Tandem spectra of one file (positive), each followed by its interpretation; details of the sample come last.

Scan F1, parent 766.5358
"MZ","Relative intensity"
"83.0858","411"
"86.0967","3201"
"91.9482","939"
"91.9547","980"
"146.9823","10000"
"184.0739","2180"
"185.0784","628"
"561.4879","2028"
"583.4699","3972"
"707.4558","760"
Tentative composition C41H78NNaO8P+. It comes off at 492 s. Collision energy 27.5.
Peak assignments: m/z 83.0858 C6H11+; m/z 86.0967 C5H12N+; m/z 146.9823 C2H5NaO4P+

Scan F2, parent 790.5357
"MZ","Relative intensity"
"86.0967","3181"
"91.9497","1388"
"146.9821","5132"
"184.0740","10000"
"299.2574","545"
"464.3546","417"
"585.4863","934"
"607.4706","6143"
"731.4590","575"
The ion is C43H78NNaO8P+. Likely class: Glycerophospholipids. It comes off at 494 s. Collision energy 27.5.
Peak assignments: m/z 86.0967 C5H12N+; m/z 146.9821 C2H5NaO4P+; m/z 299.2574 C18H35O3+; m/z 731.4590 C40H69NaO8P+ (C3H9N lost)

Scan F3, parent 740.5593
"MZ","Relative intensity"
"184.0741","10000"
The ion is C42H79NO7P+. Likely class: Glycerophospholipids. It comes off at 497 s. Collision energy 27.5.
Peak assignments: m/z 184.0741 C5H15NO4P+

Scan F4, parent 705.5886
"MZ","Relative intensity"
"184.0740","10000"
The ion is C39H82N2O6P+. Likely class: Sphingolipids. It comes off at 549 s. Collision energy 27.5.
Peak assignments: m/z 184.0740 C5H15NO4P+

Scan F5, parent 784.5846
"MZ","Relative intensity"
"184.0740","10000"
Likely formula C44H82NO8P ([M+H]+, ion C44H83NO8P+). Likely class: Glycerophospholipids. It comes off at 567 s. Collision energy 27.5.
Peak assignments: m/z 184.0740 C5H15NO4P+

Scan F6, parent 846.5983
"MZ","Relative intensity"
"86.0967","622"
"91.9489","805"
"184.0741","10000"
The ion is best explained as C49H85NO8P+. It comes off at 574 s. Collision energy 27.5.
Peak assignments: m/z 86.0967 C5H12N+; m/z 184.0741 C5H15NO4P+

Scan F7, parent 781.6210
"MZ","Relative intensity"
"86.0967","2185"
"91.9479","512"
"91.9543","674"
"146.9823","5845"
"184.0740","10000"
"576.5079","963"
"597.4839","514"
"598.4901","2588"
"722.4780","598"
[M+H]+ of SM 40:4;O2, C45H85N2O6P. It comes off at 575 s. Collision energy 27.5.
Peak assignments: m/z 86.0967 C5H12N+; m/z 184.0740 C5H15NO4P+

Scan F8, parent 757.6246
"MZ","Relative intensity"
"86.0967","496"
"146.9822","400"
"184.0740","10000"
[M+H]+ of SM 38:2;O2, C43H85N2O6P. It comes off at 635 s. Collision energy 27.5.
Peak assignments: m/z 86.0967 C5H12N+; m/z 184.0740 C5H15NO4P+

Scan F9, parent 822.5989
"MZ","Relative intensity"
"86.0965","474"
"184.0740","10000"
Likely formula C47H84NO8P ([M+H]+, ion C47H85NO8P+). Likely class: Glycerophospholipids. It comes off at 647 s. Collision energy 27.5.
Peak assignments: m/z 86.0965 C5H12N+; m/z 184.0740 C5H15NO4P+

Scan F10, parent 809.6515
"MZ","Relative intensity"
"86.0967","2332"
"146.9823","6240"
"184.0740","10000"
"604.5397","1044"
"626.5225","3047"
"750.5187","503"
[M+H]+ of SM 42:4;O2, C47H89N2O6P. Another ion of the same compound would help confirm this. It comes off at 701 s. Collision energy 27.5.
Peak assignments: m/z 86.0967 C5H12N+; m/z 184.0740 C5H15NO4P+

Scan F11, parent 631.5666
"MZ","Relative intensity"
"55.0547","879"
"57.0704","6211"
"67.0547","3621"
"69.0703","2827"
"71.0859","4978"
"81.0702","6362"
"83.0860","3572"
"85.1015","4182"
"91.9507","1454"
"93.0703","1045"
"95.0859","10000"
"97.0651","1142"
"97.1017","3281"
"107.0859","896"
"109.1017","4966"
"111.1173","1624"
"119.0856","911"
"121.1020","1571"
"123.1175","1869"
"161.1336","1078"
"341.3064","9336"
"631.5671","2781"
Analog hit: DG 34:1 | [M+H-H2O]+ | delta +54.0470 | +C4H6. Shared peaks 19, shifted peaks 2. That gives C41H75O4+. Treat the relationship as a lead only. It comes off at 745 s. Collision energy 27.5.
Peak assignments: m/z 55.0547 C4H7+; m/z 57.0704 C4H9+; m/z 67.0547 C5H7+; m/z 69.0703 C5H9+; m/z 71.0859 C5H11+; m/z 81.0702 C6H9+; m/z 83.0860 C6H11+; m/z 85.1015 C6H13+; m/z 93.0703 C7H9+; m/z 95.0859 C7H11+; m/z 97.1017 C7H13+; m/z 107.0859 C8H11+; m/z 109.1017 C8H13+; m/z 111.1173 C8H15+; m/z 121.1020 C9H13+; m/z 123.1175 C9H15+; m/z 161.1336 C12H17+; m/z 631.5671 precursor

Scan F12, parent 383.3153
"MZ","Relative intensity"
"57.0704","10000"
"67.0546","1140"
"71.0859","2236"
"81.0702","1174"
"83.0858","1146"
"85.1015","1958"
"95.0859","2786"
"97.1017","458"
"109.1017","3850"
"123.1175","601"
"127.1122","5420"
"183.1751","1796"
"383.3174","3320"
The ion is C23H43O4+. Likely class: Glycerolipids. It comes off at 760 s. Collision energy 27.5.
Peak assignments: m/z 57.0704 C4H9+; m/z 67.0546 C5H7+; m/z 71.0859 C5H11+; m/z 81.0702 C6H9+; m/z 83.0858 C6H11+; m/z 85.1015 C6H13+; m/z 95.0859 C7H11+; m/z 97.1017 C7H13+; m/z 109.1017 C8H13+; m/z 123.1175 C9H15+; m/z 127.1122 C8H15O+; m/z 183.1751 C12H23O+; m/z 383.3174 precursor

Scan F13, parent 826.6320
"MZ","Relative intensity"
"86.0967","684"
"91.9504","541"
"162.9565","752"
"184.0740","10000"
Likely formula C47H88NO8P ([M+H]+, ion C47H89NO8P+). Likely class: Glycerophospholipids. It comes off at 765 s. Collision energy 27.5.
Peak assignments: m/z 86.0967 C5H12N+; m/z 184.0740 C5H15NO4P+

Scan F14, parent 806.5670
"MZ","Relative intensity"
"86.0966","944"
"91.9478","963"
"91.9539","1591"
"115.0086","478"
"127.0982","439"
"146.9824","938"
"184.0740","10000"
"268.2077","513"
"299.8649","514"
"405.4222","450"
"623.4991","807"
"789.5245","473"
[M+H]+ of PC 38:6, C46H80NO8P. It comes off at 799 s. Collision energy 27.5.
Peak assignments: m/z 86.0966 C5H12N+; m/z 184.0740 C5H15NO4P+; m/z 268.2077 C19H26N+

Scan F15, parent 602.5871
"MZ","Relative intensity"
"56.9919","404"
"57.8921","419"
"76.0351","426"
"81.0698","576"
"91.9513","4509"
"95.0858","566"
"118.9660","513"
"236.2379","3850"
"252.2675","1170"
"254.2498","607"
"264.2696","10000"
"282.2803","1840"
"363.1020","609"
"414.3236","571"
Cer 40:2;O2, C40H77NO3, [M+H-H2O]+; ceramide by its class-specific fragments. It comes off at 802 s. Collision energy 27.5.
Peak assignments: m/z 81.0698 C6H9+; m/z 95.0858 C7H11+; m/z 236.2379 C16H30N+; m/z 252.2675 C17H34N+; m/z 254.2498 C16H32NO+; m/z 264.2696 C18H34N+; m/z 282.2803 C18H36NO+

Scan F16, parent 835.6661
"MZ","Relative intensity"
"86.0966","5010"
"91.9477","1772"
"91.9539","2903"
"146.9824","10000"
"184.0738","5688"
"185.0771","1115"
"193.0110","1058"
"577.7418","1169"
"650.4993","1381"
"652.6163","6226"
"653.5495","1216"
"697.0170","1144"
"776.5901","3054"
[M+Na]+ of SM 42:2;O2, C47H93N2O6P. Another ion of the same compound would help confirm this. It comes off at 839 s. Collision energy 27.5.
Peak assignments: m/z 86.0966 C5H12N+; m/z 146.9824 C2H5NaO4P+; m/z 776.5901 C44H84NNaO6P+ (C3H9N lost)

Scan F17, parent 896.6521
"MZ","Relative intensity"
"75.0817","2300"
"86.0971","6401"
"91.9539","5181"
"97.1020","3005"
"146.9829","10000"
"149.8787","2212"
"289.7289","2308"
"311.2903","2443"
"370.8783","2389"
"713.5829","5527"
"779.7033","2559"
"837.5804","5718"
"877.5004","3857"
[M+Na]+ of PC O-44:7, C52H92NO7P. Another ion of the same compound would help confirm this. It comes off at 845 s. Collision energy 27.5.
Peak assignments: m/z 75.0817 C4H11O+; m/z 86.0971 C5H12N+; m/z 97.1020 C7H13+; m/z 146.9829 C2H5NaO4P+; m/z 837.5804 C49H83NaO7P+ (C3H9N lost)

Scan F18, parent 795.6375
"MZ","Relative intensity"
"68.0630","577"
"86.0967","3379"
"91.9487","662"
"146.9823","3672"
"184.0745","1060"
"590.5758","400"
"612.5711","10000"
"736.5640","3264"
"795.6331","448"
Likely formula C44H89N2O6P ([M+Na]+, ion C44H89N2NaO6P+). It comes off at 848 s. Collision energy 27.5.
Peak assignments: m/z 86.0967 C5H12N+; m/z 146.9823 C2H5NaO4P+; m/z 736.5640 C41H80NNaO6P+ (C3H9N lost); m/z 795.6331 precursor

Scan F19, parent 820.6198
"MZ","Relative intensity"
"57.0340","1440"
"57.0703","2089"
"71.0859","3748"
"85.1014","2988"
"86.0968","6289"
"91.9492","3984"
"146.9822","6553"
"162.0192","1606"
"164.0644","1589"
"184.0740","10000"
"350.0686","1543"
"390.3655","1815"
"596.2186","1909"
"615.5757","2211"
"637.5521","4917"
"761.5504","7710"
The ion is C46H88NNaO7P+. Likely class: Glycerophospholipids. Another ion of the same compound would help confirm this. It comes off at 850 s. Collision energy 27.5.
Peak assignments: m/z 57.0340 C3H5O+; m/z 57.0703 C4H9+; m/z 71.0859 C5H11+; m/z 85.1014 C6H13+; m/z 86.0968 C5H12N+; m/z 146.9822 C2H5NaO4P+; m/z 761.5504 C43H79NaO7P+ (C3H9N lost)

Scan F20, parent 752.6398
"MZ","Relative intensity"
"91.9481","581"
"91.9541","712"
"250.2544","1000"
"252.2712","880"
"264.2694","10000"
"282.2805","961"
[M+H-H2O]+ of HexCer 39:1;O2, C45H87NO8. It comes off at 872 s. Collision energy 27.5.
Peak assignments: m/z 250.2544 C17H32N+; m/z 252.2712 C17H34N+; m/z 264.2694 C18H34N+; m/z 282.2805 C18H36NO+

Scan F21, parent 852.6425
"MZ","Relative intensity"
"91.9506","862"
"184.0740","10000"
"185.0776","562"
Level 4: C49H91NO8P+. It comes off at 873 s. Collision energy 27.5.
Peak assignments: m/z 184.0740 C5H15NO4P+

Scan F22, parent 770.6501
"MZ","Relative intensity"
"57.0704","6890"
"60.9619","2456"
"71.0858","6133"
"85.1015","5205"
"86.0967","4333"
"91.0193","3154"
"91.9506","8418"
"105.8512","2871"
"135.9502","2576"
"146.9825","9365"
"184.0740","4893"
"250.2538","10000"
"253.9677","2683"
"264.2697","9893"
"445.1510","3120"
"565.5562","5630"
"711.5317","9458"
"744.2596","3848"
HexCer 39:1;O2, C45H87NO8, [M+H]+; hexosylceramide by its class-specific fragments. It comes off at 875 s. Collision energy 27.5.
Peak assignments: m/z 57.0704 C4H9+; m/z 71.0858 C5H11+; m/z 85.1015 C6H13+; m/z 250.2538 C17H32N+; m/z 264.2697 C18H34N+; m/z 565.5562 C37H73O3+

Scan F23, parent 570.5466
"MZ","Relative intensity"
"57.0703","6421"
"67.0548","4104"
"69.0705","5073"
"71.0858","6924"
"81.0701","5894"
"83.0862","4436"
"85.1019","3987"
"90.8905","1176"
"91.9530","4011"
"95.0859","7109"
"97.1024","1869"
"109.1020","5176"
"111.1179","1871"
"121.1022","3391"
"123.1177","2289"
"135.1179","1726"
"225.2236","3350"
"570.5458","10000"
C35H72NO4+ fits the precursor and fragments; [M+NH4]+ of C35H68O4. Structure not assigned. It comes off at 879 s. Collision energy 27.5.
Peak assignments: m/z 57.0703 C4H9+; m/z 67.0548 C5H7+; m/z 69.0705 C5H9+; m/z 71.0858 C5H11+; m/z 81.0701 C6H9+; m/z 83.0862 C6H11+; m/z 85.1019 C6H13+; m/z 95.0859 C7H11+; m/z 97.1024 C7H13+; m/z 109.1020 C8H13+; m/z 111.1179 C8H15+; m/z 121.1022 C9H13+; m/z 123.1177 C9H15+; m/z 135.1179 C10H15+; m/z 225.2236 C15H29O+; m/z 570.5458 precursor

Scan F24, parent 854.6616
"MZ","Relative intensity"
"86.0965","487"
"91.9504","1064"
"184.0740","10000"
Formula only (level 4): ion C49H93NO8P+; adduct uncertain. It comes off at 882 s. Collision energy 27.5.
Peak assignments: m/z 86.0965 C5H12N+; m/z 184.0740 C5H15NO4P+

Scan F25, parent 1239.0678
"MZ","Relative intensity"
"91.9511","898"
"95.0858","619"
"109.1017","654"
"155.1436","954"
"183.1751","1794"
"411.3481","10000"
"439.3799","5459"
Tentative composition C74H144NO12+. It comes off at 887 s. Collision energy 27.5.
Peak assignments: m/z 95.0858 C7H11+; m/z 109.1017 C8H13+; m/z 155.1436 C10H19O+; m/z 183.1751 C12H23O+; m/z 411.3481 C25H47O4+; m/z 439.3799 C27H51O4+

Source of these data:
Source: Mus musculus
Acquired on: Thermo Q Exactive Orbitrap
Study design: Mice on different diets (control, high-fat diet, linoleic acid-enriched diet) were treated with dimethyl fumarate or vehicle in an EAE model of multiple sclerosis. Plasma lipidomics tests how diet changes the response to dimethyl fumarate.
Material: blood plasma
Medium: linoleic acid-enriched diet
Treatment: dimethyl fumarate
This injection: diet: LA; chromatography: Reversed phase; Thermo Acclaim C30 (150 x 2.1mm,3um)
Project: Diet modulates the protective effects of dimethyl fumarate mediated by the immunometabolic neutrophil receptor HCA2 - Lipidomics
